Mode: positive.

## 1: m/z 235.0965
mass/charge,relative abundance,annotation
235.096,100,precursor
220.073,11,C12H12O4+•
217.087,4,C13H13O3+ loss of H2O
193.086,4,C11H13O3+ loss of C2H2O
193.049,7,C10H9O4+ loss of C3H6
193.017,3,
179.107,4,C11H15O2+ loss of C2O2
ID: Ion formula C13H15O4+; adduct and structure open. Retention time: 1.6 min.

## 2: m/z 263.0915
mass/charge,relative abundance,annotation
263.091,100,precursor
245.081,30,C14H13O4+ loss of H2O
230.058,1,
227.070,2,C14H11O3+ loss of 2 H2O
205.050,1,
199.075,1,
192.042,1,
191.034,33,C10H7O4+ loss of C4H8O
171.080,1,
163.039,2,C9H7O3+
ID: C14H15O5+; most likely C14H14O5 as [M+H]+. No structure assigned. Retention time: 1.4 min.

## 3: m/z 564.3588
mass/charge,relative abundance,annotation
516.801,4,
405.760,4,
193.956,3,
177.112,12,C8H17O4+
133.086,55,C6H13O3+
131.071,4,
107.070,4,C4H11O3+
89.060,100,C4H9O2+
87.044,5,C4H7O2+
82.039,3,
63.990,3,
58.014,3,
ID: [M+NH4]+ of C24H50O13: dodecaethylene glycol, OCCOCCOCCOCCOCCOCCOCCOCCOCCOCCOCCOCCO, or an isomer much like it. Likely class: Organooxygen compounds. Retention time: 1.6 min.
Structure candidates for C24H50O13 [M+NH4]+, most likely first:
0.48 dodecaethylene glycol, OCCOCCOCCOCCOCCOCCOCCOCCOCCOCCOCCOCCO
0.52 none of these

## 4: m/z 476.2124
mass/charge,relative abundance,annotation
201.091,2,C13H13O2+
163.060,7,C6H11O5+
145.050,62,C6H9O4+
127.039,35,C6H7O3+
109.028,8,C6H5O2+
99.044,5,C5H7O2+
97.028,27,C5H5O2+
91.039,9,C3H7O3+
85.029,100,C4H5O2+
81.034,3,C5H5O+
69.034,8,C4H5O+
61.029,6,C2H5O2+
57.034,2,C3H5O+
ID: Putatively 2-(hydroxymethyl)-6-[[3,4,5-trihydroxy-6-(4-prop-2-enylphenoxy)oxan-2-yl]methoxy]oxane-3,4,5-triol (C21H30O11, [M+NH4]+): C=CCc1ccc(OC2OC(COC3OC(CO)C(O)C(O)C3O)C(O)C(O)C2O)cc1 Regioisomers cannot be ruled out by MS2. Belongs to Organic oxygen compounds / Organooxygen compounds. Retention time: 1.6 min.

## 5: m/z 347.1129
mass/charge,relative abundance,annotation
329.103,18,C18H17O6+ loss of H2O
317.100,9,
299.092,50,C17H15O5+ loss of CH4O2
297.077,12,C17H13O5+ loss of CH6O2
193.049,37,C10H9O4+
181.050,11,C9H9O4+
178.026,7,
162.068,11,C10H10O2+•
161.059,7,C10H9O2+
151.075,6,C9H11O2+
150.068,27,C9H10O2+•
149.060,53,C9H9O2+
147.045,27,C9H7O2+
137.060,100,C8H9O2+
134.036,6,
121.065,22,C8H9O+
119.049,13,C8H7O+
91.055,7,C7H7+
ID: Ion formula C18H19O7+; adduct and structure open. Retention time: 1.4 min.
Structure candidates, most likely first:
0.27 guaiacylglycerol-beta-vanillic acid ether, COc1cc(C(O)C(CO)Oc2ccc(C(=O)O)cc2OC)ccc1O as [M+H-H2O]+
0.05 COc1cc(C2Oc3cc(C=O)cc(OC)c3OC2CO)ccc1O as [M+H]+
0.05 COc1cc(C2Oc3c(OC)cc(C(=O)O)cc3C2CO)ccc1O as [M+H]+
0.63 none of these

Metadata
MS platform: Q Exactive
Preparation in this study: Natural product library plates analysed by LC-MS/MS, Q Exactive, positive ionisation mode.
Method: Q Exactive, positive mode
Material: natural product library plate
Title: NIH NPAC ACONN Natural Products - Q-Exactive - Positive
